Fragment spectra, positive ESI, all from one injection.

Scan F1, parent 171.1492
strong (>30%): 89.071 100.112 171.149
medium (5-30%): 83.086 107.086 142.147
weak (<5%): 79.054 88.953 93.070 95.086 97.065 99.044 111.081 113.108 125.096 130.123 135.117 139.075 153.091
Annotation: Likely formula C9H18N2O ([M+H]+, ion C9H19N2O+). Estimated probability 0.96. RT 5.7 min.
Peak formulas, by exact mass: m/z 171.149 C9H19N2O+ precursor; m/z 130.123 C7H16NO+ (C2H3N lost); m/z 125.096 C8H13O+ (CH6N2 lost); m/z 111.081 C7H11O+ (C2H8N2 lost); m/z 107.086 C8H11+ (CH8N2O lost); m/z 100.112 C6H14N+ (C3H5NO lost); m/z 97.065 C6H9O+ (C3H10N2 lost); m/z 93.070 C7H9+ (C2H10N2O lost); m/z 89.071 C3H9N2O+ (C6H10 lost); m/z 83.086 C6H11+ (C3H8N2O lost)

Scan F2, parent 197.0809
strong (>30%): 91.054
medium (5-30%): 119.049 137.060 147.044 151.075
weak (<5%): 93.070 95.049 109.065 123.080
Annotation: Likely formula C10H12O4 ([M+H]+, ion C10H13O4+). Estimated probability 0.81. RT 5.7 min.
Peak formulas, by exact mass: m/z 151.075 C9H11O2+ (CH2O2 lost); m/z 147.044 C9H7O2+ (CH6O2 lost); m/z 137.060 C8H9O2+ (C2H4O2 lost); m/z 119.049 C8H7O+ (C2H6O3 lost); m/z 109.065 C7H9O+ (C3H4O3 lost); m/z 95.049 C6H7O+; m/z 93.070 C7H9+; m/z 91.054 C7H7+

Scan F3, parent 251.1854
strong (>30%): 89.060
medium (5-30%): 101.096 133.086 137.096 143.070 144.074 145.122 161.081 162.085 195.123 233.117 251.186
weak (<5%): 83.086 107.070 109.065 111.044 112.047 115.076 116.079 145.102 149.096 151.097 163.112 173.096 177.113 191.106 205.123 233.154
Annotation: Tentative: Tetraethyleneglycol monobutyl ether (C12H26O5, [M+H]+), C(COCCOCCO)OCCOCCCC, or a close isomer. RT 5.7 min.
Peak formulas, by exact mass: m/z 251.186 C12H27O5+ precursor; m/z 195.123 C8H19O5+ (C4H8 lost); m/z 177.113 C8H17O4+ (C4H10O lost); m/z 151.097 C6H15O4+; m/z 145.122 C8H17O2+; m/z 133.086 C6H13O3+; m/z 107.070 C4H11O3+; m/z 101.096 C6H13O+; m/z 89.060 C4H9O2+; m/z 83.086 C6H11+

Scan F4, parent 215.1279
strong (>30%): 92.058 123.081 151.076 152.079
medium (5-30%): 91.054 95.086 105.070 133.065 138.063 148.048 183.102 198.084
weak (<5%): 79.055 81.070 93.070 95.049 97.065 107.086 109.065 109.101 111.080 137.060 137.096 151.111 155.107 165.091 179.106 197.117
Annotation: Likely formula C11H18O4 ([M+H]+, ion C11H19O4+). Estimated probability 0.99. RT 5.7 min.
Peak formulas, by exact mass: m/z 183.102 C10H15O3+ (CH4O lost); m/z 151.111 C10H15O+ (CH2O2 + H2O lost); m/z 151.076 C9H11O2+ (C2H8O2 lost); m/z 137.096 C9H13O+ (C2H6O3 lost); m/z 133.065 C9H9O+ (C2H10O3 lost); m/z 123.081 C8H11O+ (C3H8O3 lost); m/z 107.086 C8H11+; m/z 105.070 C8H9+; m/z 95.086 C7H11+; m/z 91.054 C7H7+; m/z 81.070 C6H9+

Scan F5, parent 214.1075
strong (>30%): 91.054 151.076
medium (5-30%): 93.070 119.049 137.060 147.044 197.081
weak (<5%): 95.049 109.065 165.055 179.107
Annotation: Ion formula C10H16NO4+; adduct and structure open. Estimated probability 1.00. RT 5.8 min.
Peak formulas, by exact mass: m/z 197.081 C10H13O4+ (NH3 lost); m/z 151.076 C9H11O2+ (CH5NO2 lost); m/z 147.044 C9H7O2+ (CH9NO2 lost); m/z 137.060 C8H9O2+ (C2H7NO2 lost); m/z 119.049 C8H7O+ (C2H9NO3 lost); m/z 93.070 C7H9+; m/z 91.054 C7H7+

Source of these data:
Source given for the study: environmental samples
Acquired on: Q Exactive
Setting: coral reef
Material: reef water dissolved organic matter
Data set: Moorea2021 Diel PearlJam Recharge
Accession: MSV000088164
